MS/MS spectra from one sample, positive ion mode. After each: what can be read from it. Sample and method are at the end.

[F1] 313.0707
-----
[91.0547 100] (C7H7+)
[149.0233 49] (C8H5O3+)
[179.0338 16] (C9H7O4+)
[257.0443 2]
[267.0650 8] (C16H11O4+ (CH2O2 lost))
[269.0807 4] (C16H13O4+ (CO2 lost))
[277.2161 5]
[295.0599 46] (C17H11O5+ (H2O lost))
[296.0642 2]
[313.0706 12] (C17H13O6+ precursor)
-----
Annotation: Likely formula C17H12O6 ([M+H]+, ion C17H13O6+). Confidence 0.74. Retention 47.3 min.

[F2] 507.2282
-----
[59.0500 21] (C3H7O+)
[184.1122 26] (C13H14N+)
[200.1070 58] (C13H14NO+)
[212.1070 90] (C14H14NO+)
[250.0500 24] (C15H8NO3+)
[251.0576 46] (C15H9NO3+•)
[252.0655 31] (C15H10NO3+)
[264.0657 30] (C16H10NO3+)
[279.1251 20] (C18H17NO2+•)
[288.1019 20] (C19H14NO2+)
[292.0967 20] (C18H14NO3+)
[306.1123 100] (C19H16NO3+)
[307.1202 98] (C19H17NO3+•)
[355.1077 53] (C22H15N2O3+)
[382.0949 36] (C23H14N2O4+•)
[383.1025 64] (C23H15N2O4+)
[393.1599 32] (C26H21N2O2+)
[395.1029 18] (C24H15N2O4+)
[405.1597 19] (C27H21N2O2+)
[411.1704 29] (C26H23N2O3+ (C6H8O lost))
[421.1544 22] (C27H21N2O3+ (C5H10O lost))
[423.1336 23] (C26H19N2O4+ (C6H12 lost))
[423.1700 26] (C27H23N2O3+ (C5H8O lost))
[433.1549 19] (C28H21N2O3+ (C4H10O lost))
[438.1575 54] (C27H22N2O4+•)
[439.1652 44] (C27H23N2O4+ (C5H8 lost))
[451.1654 45] (C28H23N2O4+ (C4H8 lost))
[461.2222 19] (C31H29N2O2+ (CH2O2 lost))
-----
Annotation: Likely formula C32H30N2O4 ([M+H]+, ion C32H31N2O4+). Confidence 0.99. Retention 47.4 min.
Possible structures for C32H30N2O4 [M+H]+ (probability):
Asterriquinone CT5, CC(C)=CCc1[nH]c2ccccc2c1C1=C(O)C(=O)C(c2c(CC=C(C)C)[nH]c3ccccc23)=C(O)C1=O (0.16)
CC(C)=CCc1ccc2c(C3=C(O)C(=O)C(c4c(CC=C(C)C)[nH]c5ccccc45)=C(O)C3=O)c[nH]c2c1 (0.07)
Demethylasterriquinone B1, C=CC(C)(C)c1[nH]c2ccccc2c1C1=C(O)C(=O)C(c2c[nH]c3c(CC=C(C)C)cccc23)=C(O)C1=O (0.04)
other (0.73)

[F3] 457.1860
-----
[59.0500 19] (C3H7O+)
[69.0706 24] (C5H9+)
[89.0603 24] (C4H9O2+)
[123.0443 19] (C7H7O2+)
[133.0861 18] (C6H13O3+)
[135.0442 23] (C8H7O2+)
[147.0441 14] (C9H7O2+)
[161.0598 12] (C10H9O2+)
[163.0754 13] (C10H11O2+)
[167.0340 23] (C8H7O4+)
[167.0704 40] (C9H11O3+)
[175.0754 18] (C11H11O2+)
[176.0833 67] (C11H12O2+•)
[179.0340 54] (C9H7O4+)
[187.0755 14] (C12H11O2+)
[189.0911 12] (C12H13O2+)
[192.0418 20] (C10H8O4+•)
[204.0782 13] (C12H12O3+•)
[205.0861 12] (C12H13O3+)
[221.0809 100] (C12H13O4+)
[255.0652 14] (C15H11O4+)
[262.0837 14] (C14H14O5+•)
[279.0652 12] (C17H11O4+)
[283.0601 47] (C16H11O5+)
[295.0602 13] (C17H11O5+)
[299.0550 19] (C16H11O6+)
[307.0600 23]
[367.1179 12] (C21H19O6+ (C4H10O2 lost))
-----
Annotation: Likely formula C25H28O8 ([M+H]+, ion C25H29O8+). Confidence 0.96. Retention 47.4 min.

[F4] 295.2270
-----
[67.0550 15] (C5H7+)
[69.0707 13] (C5H9+)
[79.0549 12] (C6H7+)
[81.0705 31] (C6H9+)
[83.0862 15] (C6H11+)
[93.0704 21] (C7H9+)
[95.0860 24] (C7H11+)
[97.0653 10] (C6H9O+)
[97.1017 11] (C7H13+)
[99.0809 12] (C6H11O+)
[107.0859 14] (C8H11+)
[109.1016 15] (C8H13+)
[111.0808 14] (C7H11O+)
[121.1015 19] (C9H13+)
[125.0963 12] (C8H13O+)
[133.1013 20] (C10H13+)
[135.1169 21] (C10H15+)
[139.1118 19] (C9H15O+)
[147.1169 16] (C11H15+)
[149.1326 20] (C11H17+)
[157.0496 64]
[159.1169 10] (C12H15+)
[161.1326 14] (C12H17+)
[203.0916 17]
[249.2213 12] (C17H29O+ (CH2O2 lost))
[259.2056 16] (C18H27O+ (2 H2O lost))
[277.2162 100] (C18H29O2+ (H2O lost))
[295.2267 64] (C18H31O3+ precursor)
-----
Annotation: Composition C18H31O3+; not identified further. Confidence 1.00. Retention 47.4 min.

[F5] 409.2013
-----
[69.0706 5] (C5H9+)
[83.0861 3]
[119.0857 2]
[121.1015 3]
[245.0444 19] (C13H9O5+)
[247.0600 6] (C13H11O5+)
[259.0600 5] (C14H11O5+)
[265.1223 2]
[267.1742 3]
[279.1378 2]
[283.0601 3]
[285.0760 3]
[287.0912 4]
[289.1222 3]
[292.1091 3]
[293.0807 3]
[307.1328 17] (C20H19O3+)
[317.1171 5]
[320.1042 4]
[323.2001 3]
[335.1275 55] (C21H19O4+ (C4H10O lost))
[336.1307 3]
[353.1381 100] (C21H21O5+ (C4H8 lost))
[354.1415 5]
[391.1902 7] (C25H27O4+ (H2O lost))
[391.2994 8]
[409.2009 11] (C25H29O5+ precursor)
-----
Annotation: Composition C25H29O5+; not identified further. Confidence 1.00. Retention 47.4 min.

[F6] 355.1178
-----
[103.0757 8] (C5H11O2+)
[177.0910 8] (C11H13O2+)
[179.0339 49] (C9H7O4+)
[189.0546 16] (C11H9O3+)
[203.0701 5] (C12H11O3+)
[221.0445 12] (C11H9O5+)
[267.0651 5] (C16H11O4+ (C4H8O2 lost))
[269.0810 4] (C16H13O4+ (C4H6O2 lost))
[271.0600 13] (C15H11O5+ (C5H8O lost))
[287.0550 5] (C15H11O6+ (C5H8 lost))
[291.1014 8] (C19H15O3+ (CH2O2 + H2O lost))
[293.1168 9] (C19H17O3+ (CH2O3 lost))
[295.0600 29] (C17H11O5+ (C3H8O lost))
[295.1693 7]
[297.0754 5] (C17H13O5+ (C3H6O lost))
[298.0701 7]
[299.0549 24] (C16H11O6+ (C4H8 lost))
[309.1121 18] (C19H17O4+ (CH2O2 lost))
[311.1276 16] (C19H19O4+ (CO2 lost))
[313.0705 16] (C17H13O6+ (C3H6 lost))
[319.0964 15] (C20H15O4+ (2 H2O lost))
[323.0911 4] (C19H15O5+ (CH4O lost))
[327.1224 6] (C19H19O5+ (CO lost))
[336.0949 5]
[336.1313 9]
[337.1069 85] (C20H17O5+ (H2O lost))
[338.1105 5]
[355.1175 100] (C20H19O6+ precursor)
-----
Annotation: Composition C20H19O6+; not identified further. Confidence 1.00. Retention 47.4 min.

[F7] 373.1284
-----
[69.0706 19] (C5H9+)
[123.0443 3]
[139.0390 21] (C7H7O3+)
[167.0704 89] (C9H11O3+)
[179.0339 100] (C9H7O4+)
[180.0372 2]
[181.0496 3]
[189.0546 2]
[193.0861 3]
[195.1017 11] (C11H15O3+)
[235.0967 3]
[271.0599 4]
[273.0757 7] (C15H13O5+)
[283.0601 20] (C16H11O5+ (C4H10O2 lost))
[287.0550 9] (C15H11O6+ (C5H10O lost))
[295.0602 5] (C17H11O5+ (C3H10O2 lost))
[299.0551 20] (C16H11O6+ (C4H10O lost))
[301.0707 12] (C16H13O6+ (C4H8O lost))
[311.1283 3]
[313.0705 8] (C17H13O6+ (C3H8O lost))
[317.0655 40] (C16H13O7+ (C4H8 lost))
[327.1229 3]
[331.2266 6]
[336.0946 2]
[337.1072 12] (C20H17O5+ (2 H2O lost))
[354.1055 3]
[355.1176 25] (C20H19O6+ (H2O lost))
[373.1282 7] (C20H21O7+ precursor)
-----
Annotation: Composition C20H21O7+; not identified further. Confidence 0.99. Retention 47.4 min.

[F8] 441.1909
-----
[57.0707 12] (C4H9+)
[69.0706 44] (C5H9+)
[71.0863 23] (C5H11+)
[85.1018 20] (C6H13+)
[89.0603 100]
[111.0808 20] (C7H11O+)
[133.0860 87]
[139.0390 20] (C7H7O3+)
[147.0440 22] (C9H7O2+)
[165.1275 27] (C11H17O+)
[167.0703 94] (C9H11O3+)
[177.1122 29]
[179.0339 65] (C9H7O4+)
[189.0911 11] (C12H13O2+)
[191.1066 13] (C12H15O2+)
[205.0860 36] (C12H13O3+)
[235.1329 32] (C14H19O3+)
[247.0965 20] (C14H15O4+)
[263.0915 25] (C14H15O5+)
[271.0600 37] (C15H11O5+)
[283.0601 44] (C16H11O5+)
[283.1752 16]
[299.0551 11] (C16H11O6+)
[327.1227 18] (C19H19O5+)
[339.1227 11] (C20H19O5+)
[355.1175 23] (C20H19O6+ (C5H10O lost))
[367.1176 49] (C21H19O6+ (C4H10O lost))
[423.1801 24] (C25H27O6+ (H2O lost))
-----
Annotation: Likely formula C25H28O7 ([M+H]+, ion C25H29O7+). Confidence 0.92. Retention 47.5 min.

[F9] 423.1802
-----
[69.0706 27] (C5H9+)
[71.0863 61] (C5H11+)
[89.0603 21]
[111.0808 24] (C7H11O+)
[147.1169 35] (C11H15+)
[149.1325 70] (C11H17+)
[161.1326 17] (C12H17+)
[163.1481 23] (C12H19+)
[173.1326 15] (C13H17+)
[179.0340 21] (C9H7O4+)
[189.0910 16] (C12H13O2+)
[191.1431 34] (C13H19O+)
[231.1744 24]
[271.0600 100] (C15H11O5+)
[283.0601 62] (C16H11O5+)
[298.0710 23]
[299.0550 25] (C16H11O6+)
[327.1226 21] (C19H19O5+ (C6H8O lost))
[337.1071 50] (C20H17O5+ (C5H10O lost))
[339.1227 32] (C20H19O5+ (C5H8O lost))
[349.1082 17] (C21H17O5+ (C4H10O lost))
[349.1432 36] (C22H21O4+ (C3H6O2 lost))
[355.1176 17] (C20H19O6+ (C5H8 lost))
[367.1176 53] (C21H19O6+ (C4H8 lost))
[405.1697 18] (C25H25O5+ (H2O lost))
[405.2791 22]
[405.3152 17]
[423.1801 75] (C25H27O6+ precursor)
-----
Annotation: Likely formula C25H26O6 ([M+H]+, ion C25H27O6+). Confidence 0.92. Retention 47.5 min.

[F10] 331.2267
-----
[67.0550 5] (C5H7+)
[69.0706 4] (C5H9+)
[79.0549 2] (C6H7+)
[81.0705 10] (C6H9+)
[83.0862 3] (C6H11+)
[91.0547 2] (C7H7+)
[93.0704 5] (C7H9+)
[95.0860 8] (C7H11+)
[97.1017 3] (C7H13+)
[98.9846 3]
[107.0859 3] (C8H11+)
[109.1015 5] (C8H13+)
[119.0858 2] (C9H11+)
[121.1015 3] (C9H13+)
[123.1171 14] (C9H15+)
[135.1169 2] (C10H15+)
[139.1118 2] (C9H15O+)
[147.0441 2] (C9H7O2+)
[147.1168 2] (C11H15+)
[187.0754 18] (C12H11O2+)
[189.0911 3] (C12H13O2+)
[201.0911 2] (C13H13O2+)
[215.1067 2] (C14H15O2+)
[277.2163 2] (C18H29O2+ (C3H2O lost))
[279.2318 3]
[299.0549 2]
[313.2162 4] (C21H29O2+ (H2O lost))
[331.2266 100] (C21H31O3+ precursor)
-----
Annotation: Composition C21H31O3+; not identified further. Confidence 0.99. Retention 47.6 min.

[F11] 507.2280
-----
[59.0500 51] (C3H7O+)
[89.0603 59]
[117.0914 25] (C6H13O2+)
[147.1017 33] (C7H15O3+)
[200.1071 57] (C13H14NO+)
[212.1071 65] (C14H14NO+)
[250.0500 22] (C15H8NO3+)
[251.0578 35] (C15H9NO3+•)
[252.0656 27] (C15H10NO3+)
[264.0657 27] (C16H10NO3+)
[279.1254 22] (C18H17NO2+•)
[292.0967 50] (C18H14NO3+)
[306.1126 100] (C19H16NO3+)
[307.1203 95] (C19H17NO3+•)
[355.1077 55] (C22H15N2O3+)
[382.0948 36] (C23H14N2O4+•)
[383.1026 54] (C23H15N2O4+)
[393.1599 30] (C26H21N2O2+)
[411.1705 35] (C26H23N2O3+ (C6H8O lost))
[420.1471 23] (C27H20N2O3+•)
[423.1339 87] (C26H19N2O4+ (C6H12 lost))
[423.1701 27] (C27H23N2O3+ (C5H8O lost))
[433.1548 25] (C28H21N2O3+ (C4H10O lost))
[438.1579 90] (C27H22N2O4+•)
[439.1653 63] (C27H23N2O4+ (C5H8 lost))
[451.1654 45] (C28H23N2O4+ (C4H8 lost))
[489.2177 27] (C32H29N2O3+ (H2O lost))
[507.2289 23] (C32H31N2O4+ precursor)
-----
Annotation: Likely formula C32H30N2O4 ([M+H]+, ion C32H31N2O4+). Confidence 0.97. Retention 47.6 min.
Possible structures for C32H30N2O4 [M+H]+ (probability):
Asterriquinone CT5, CC(C)=CCc1[nH]c2ccccc2c1C1=C(O)C(=O)C(c2c(CC=C(C)C)[nH]c3ccccc23)=C(O)C1=O (0.16)
CC(C)=CCc1ccc2c(C3=C(O)C(=O)C(c4c(CC=C(C)C)[nH]c5ccccc45)=C(O)C3=O)c[nH]c2c1 (0.07)
Demethylasterriquinone B1, C=CC(C)(C)c1[nH]c2ccccc2c1C1=C(O)C(=O)C(c2c[nH]c3c(CC=C(C)C)cccc23)=C(O)C1=O (0.04)
other (0.73)

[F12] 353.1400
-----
[71.0863 10] (C5H11+)
[85.1018 9] (C6H13+)
[89.0603 46]
[133.0861 27]
[149.0235 10] (C8H5O3+)
[149.0598 10] (C9H9O2+)
[163.0754 5] (C10H11O2+)
[167.0340 100] (C8H7O4+)
[175.0755 7] (C11H11O2+)
[177.1123 6]
[179.0341 8] (C9H7O4+)
[195.1229 37]
[205.0497 10] (C11H9O4+)
[205.1224 61] (C13H17O2+)
[219.0653 9] (C12H11O4+)
[267.0653 7] (C16H11O4+ (C5H10O lost))
[283.0602 7] (C16H11O5+ (C5H10 lost))
[285.0758 24] (C16H13O5+ (C5H8 lost))
[292.1092 6]
[297.0759 22] (C17H13O5+ (C4H8 lost))
[307.0966 14] (C19H15O4+ (C2H6O lost))
[307.1331 14] (C20H19O3+ (CH2O2 lost))
[317.1172 5] (C21H17O3+ (2 H2O lost))
[325.1073 13] (C19H17O5+ (C2H4 lost))
[335.0917 33]
[335.1275 32] (C21H19O4+ (H2O lost))
[335.2791 16]
[353.1384 50] (C21H21O5+ precursor)
-----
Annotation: Composition C21H21O5+; not identified further. Confidence 0.92. Retention 47.6 min.

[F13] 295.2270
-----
[67.0550 19] (C5H7+)
[69.0706 11] (C5H9+)
[79.0549 11] (C6H7+)
[81.0705 30] (C6H9+)
[83.0862 18] (C6H11+)
[93.0704 19] (C7H9+)
[95.0860 20] (C7H11+)
[97.1017 14] (C7H13+)
[99.0810 13] (C6H11O+)
[107.0859 15] (C8H11+)
[109.1015 16] (C8H13+)
[111.0808 30] (C7H11O+)
[119.0858 10] (C9H11+)
[121.1014 18] (C9H13+)
[123.1171 9] (C9H15+)
[125.0963 18] (C8H13O+)
[133.1013 18] (C10H13+)
[135.1169 17] (C10H15+)
[139.1118 15] (C9H15O+)
[147.1169 14] (C11H15+)
[149.1326 17] (C11H17+)
[151.1118 10] (C10H15O+)
[157.0496 11]
[161.1325 13] (C12H17+)
[189.1122 11]
[259.2057 15] (C18H27O+ (2 H2O lost))
[277.2162 100] (C18H29O2+ (H2O lost))
[295.2267 48] (C18H31O3+ precursor)
-----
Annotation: Composition C18H31O3+; not identified further. Confidence 1.00. Retention 47.7 min.

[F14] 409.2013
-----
[69.0706 8] (C5H9+)
[83.0862 2]
[149.0234 9] (C8H5O3+)
[149.0597 2]
[167.0340 32] (C8H7O4+)
[203.1067 3]
[205.0860 47] (C12H13O3+)
[205.1223 48] (C13H17O2+)
[245.0444 7] (C13H9O5+)
[247.0600 2]
[257.0807 2]
[267.1745 2]
[285.0757 100] (C16H13O5+)
[285.1848 2]
[286.0790 3]
[297.0758 5] (C17H13O5+)
[307.1328 6] (C20H19O3+)
[317.1176 2]
[335.1277 24] (C21H19O4+ (C4H10O lost))
[339.1229 2]
[341.1384 11] (C20H21O5+ (C5H8 lost))
[352.1257 2]
[353.1382 92] (C21H21O5+ (C4H8 lost))
[354.1417 4]
[391.1910 3]
[391.2997 6]
[409.2011 8] (C25H29O5+ precursor)
-----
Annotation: Composition C25H29O5+; not identified further. Confidence 0.94. Retention 47.7 min.

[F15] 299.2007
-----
[69.0706 2] (C5H9+)
[81.0705 3] (C6H9+)
[83.0861 3] (C6H11+)
[95.0860 4] (C7H11+)
[97.1017 3] (C7H13+)
[99.0809 20] (C6H11O+)
[109.1015 4] (C8H13+)
[137.0961 3] (C9H13O+)
[147.0804 6] (C10H11O+)
[187.1118 2] (C13H15O+)
[191.1066 3] (C12H15O2+)
[197.1325 2] (C15H17+)
[229.1223 4] (C15H17O2+ (C5H10 lost))
[239.1430 4] (C17H19O+ (C3H8O lost))
[239.1794 3] (C18H23+ (C2H4O2 lost))
[243.1379 2] (C16H19O2+ (C4H8 lost))
[245.2264 3]
[249.1848 4] (C16H25O2+ (C4H2 lost))
[253.1950 7] (C19H25+ (CH2O2 lost))
[255.1741 2] (C18H23O+ (C2H4O lost))
[256.2634 5]
[257.1535 6] (C17H21O2+ (C3H6 lost))
[263.2371 2]
[266.0641 2]
[271.0600 8]
[271.2055 4] (C19H27O+ (CO lost))
[281.1898 7] (C20H25O+ (H2O lost))
[299.2004 100] (C20H27O2+ precursor)
-----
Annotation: Composition C20H27O2+; not identified further. Confidence 1.00. Retention 47.7 min.

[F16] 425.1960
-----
[59.0500 6] (C3H7O+)
[69.0706 10] (C5H9+)
[71.0863 3]
[81.0705 2]
[123.1171 4] (C9H15+)
[139.0390 3]
[149.1325 2]
[175.0391 3]
[191.1065 3]
[219.1016 5] (C13H15O3+)
[231.1015 45] (C14H15O3+)
[232.1050 2]
[233.1172 5] (C14H17O3+)
[283.0601 3]
[305.1170 4] (C20H17O3+)
[321.1121 13] (C20H17O4+)
[349.1433 53] (C22H21O4+ (C3H8O2 lost))
[350.1467 4]
[351.1225 3]
[389.1746 41] (C25H25O4+ (2 H2O lost))
[389.2837 3]
[390.1778 3]
[407.1851 100] (C25H27O5+ (H2O lost))
[407.2929 7]
[408.1886 9]
-----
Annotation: Composition C25H29O6+; not identified further. Confidence 0.94. Retention 47.8 min.

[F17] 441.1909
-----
[69.0706 35] (C5H9+)
[71.0862 17] (C5H11+)
[85.1017 13] (C6H13+)
[89.0602 65]
[123.0442 13] (C7H7O2+)
[133.0859 50]
[135.0441 17] (C8H7O2+)
[139.0389 13] (C7H7O3+)
[147.0440 93] (C9H7O2+)
[165.1274 21] (C11H17O+)
[167.0339 13] (C8H7O4+)
[167.0702 26] (C9H11O3+)
[177.0910 22] (C11H13O2+)
[177.1121 19]
[179.0338 100] (C9H7O4+)
[189.0909 20] (C12H13O2+)
[191.1065 32] (C12H15O2+)
[205.0858 72] (C12H13O3+)
[235.1327 15] (C14H19O3+)
[255.0649 14] (C15H11O4+)
[263.0912 76] (C14H15O5+)
[271.0600 15] (C15H11O5+)
[281.0441 14] (C16H9O5+)
[283.0599 66] (C16H11O5+)
[339.1224 27] (C20H19O5+)
[355.1172 17] (C20H19O6+ (C5H10O lost))
[367.1174 68] (C21H19O6+ (C4H10O lost))
[423.1797 19] (C25H27O6+ (H2O lost))
-----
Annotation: Likely formula C25H28O7 ([M+H]+, ion C25H29O7+). Confidence 0.91. Retention 47.8 min.

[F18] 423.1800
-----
[69.0706 41] (C5H9+)
[71.0862 81] (C5H11+)
[89.0602 25]
[107.0858 18] (C8H11+)
[147.1168 46] (C11H15+)
[149.1324 86] (C11H17+)
[161.1324 26] (C12H17+)
[163.1480 30] (C12H19+)
[179.0338 31] (C9H7O4+)
[189.0545 27] (C11H9O3+)
[189.0909 20] (C12H13O2+)
[191.1429 41] (C13H19O+)
[229.0858 20] (C14H13O3+)
[231.1741 27]
[271.0598 97] (C15H11O5+)
[283.0598 100] (C16H11O5+)
[298.0707 41]
[299.0550 39] (C16H11O6+)
[319.0962 24] (C20H15O4+)
[327.1223 26] (C19H19O5+ (C6H8O lost))
[337.1069 75] (C20H17O5+ (C5H10O lost))
[339.1224 46] (C20H19O5+ (C5H8O lost))
[355.1176 25] (C20H19O6+ (C5H8 lost))
[367.1173 74] (C21H19O6+ (C4H8 lost))
[405.1695 33] (C25H25O5+ (H2O lost))
[405.2787 34]
[405.3150 25]
[423.1797 99] (C25H27O6+ precursor)
-----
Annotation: Likely formula C25H26O6 ([M+H]+, ion C25H27O6+). Confidence 0.92. Retention 47.8 min.

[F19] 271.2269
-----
[69.0706 39] (C5H9+)
[71.0863 17] (C5H11+)
[81.0705 35] (C6H9+)
[83.0862 51] (C6H11+)
[85.1018 41] (C6H13+)
[95.0860 47] (C7H11+)
[97.1017 62] (C7H13+)
[99.0809 25] (C6H11O+)
[107.0859 18] (C8H11+)
[109.1015 40] (C8H13+)
[111.1172 42] (C8H15+)
[113.0965 84] (C7H13O+)
[121.1015 26] (C9H13+)
[123.1171 34] (C9H15+)
[133.1013 25] (C10H13+)
[135.1169 24] (C10H15+)
[137.1326 22] (C10H17+)
[147.1169 23] (C11H15+)
[151.1118 17]
[151.1482 20] (C11H19+)
[161.1325 21]
[165.1275 18]
[207.2108 22]
[217.1951 75] (C16H25+ (3 H2O lost))
[225.2213 40]
[235.2057 40] (C16H27O+ (2 H2O lost))
[253.2162 21] (C16H29O2+ (H2O lost))
[271.2268 100] (C16H31O3+ precursor)
-----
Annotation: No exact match. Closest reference: 12-Hydroxy lauric acid, O=C(O)CCCCCCCCCCCO ([M+H]+ 217.1798), shifted by +54.0470 (+C4H6). So [M+H]+ of C16H30O3. Treat the relationship as a lead only. Retention 47.9 min.

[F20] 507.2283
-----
[59.0500 50] (C3H7O+)
[89.0603 70]
[117.0913 23] (C6H13O2+)
[133.0861 25]
[147.1016 37] (C7H15O3+)
[200.1071 58] (C13H14NO+)
[212.1070 40] (C14H14NO+)
[250.0500 29] (C15H8NO3+)
[251.0577 38] (C15H9NO3+•)
[252.0655 27] (C15H10NO3+)
[264.0655 26] (C16H10NO3+)
[292.0967 44] (C18H14NO3+)
[306.1125 100] (C19H16NO3+)
[307.1202 99] (C19H17NO3+•)
[355.1076 62] (C22H15N2O3+)
[382.0947 41] (C23H14N2O4+•)
[383.1024 56] (C23H15N2O4+)
[393.1596 35] (C26H21N2O2+)
[395.1026 24] (C24H15N2O4+)
[411.1702 35] (C26H23N2O3+ (C6H8O lost))
[421.1545 22] (C27H21N2O3+ (C5H10O lost))
[423.1338 79] (C26H19N2O4+ (C6H12 lost))
[423.1699 25] (C27H23N2O3+ (C5H8O lost))
[433.1550 28] (C28H21N2O3+ (C4H10O lost))
[438.1576 92] (C27H22N2O4+•)
[439.1649 64] (C27H23N2O4+ (C5H8 lost))
[451.1656 49] (C28H23N2O4+ (C4H8 lost))
[489.2176 27] (C32H29N2O3+ (H2O lost))
-----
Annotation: Likely formula C32H30N2O4 ([M+H]+, ion C32H31N2O4+). Confidence 0.97. Retention 47.9 min.
Possible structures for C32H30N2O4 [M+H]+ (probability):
Asterriquinone CT5, CC(C)=CCc1[nH]c2ccccc2c1C1=C(O)C(=O)C(c2c(CC=C(C)C)[nH]c3ccccc23)=C(O)C1=O (0.16)
CC(C)=CCc1ccc2c(C3=C(O)C(=O)C(c4c(CC=C(C)C)[nH]c5ccccc45)=C(O)C3=O)c[nH]c2c1 (0.07)
Demethylasterriquinone B1, C=CC(C)(C)c1[nH]c2ccccc2c1C1=C(O)C(=O)C(c2c[nH]c3c(CC=C(C)C)cccc23)=C(O)C1=O (0.04)
other (0.73)

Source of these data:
Species: Aspergillus nidulans
Mass spectrometer: Q Exactive
Preparation in this study: Organic solvent extracts of fungal cultures analysed by LC-MS/MS on a Q Exactive.
Sample metadata: extract: organic solvent extract; genotype: wild type; strain: FGSC A4
Study: Effect of HDAC inhibition on metabolome of Aspergillus nidulans and discovery of many aspercryptins
Keywords: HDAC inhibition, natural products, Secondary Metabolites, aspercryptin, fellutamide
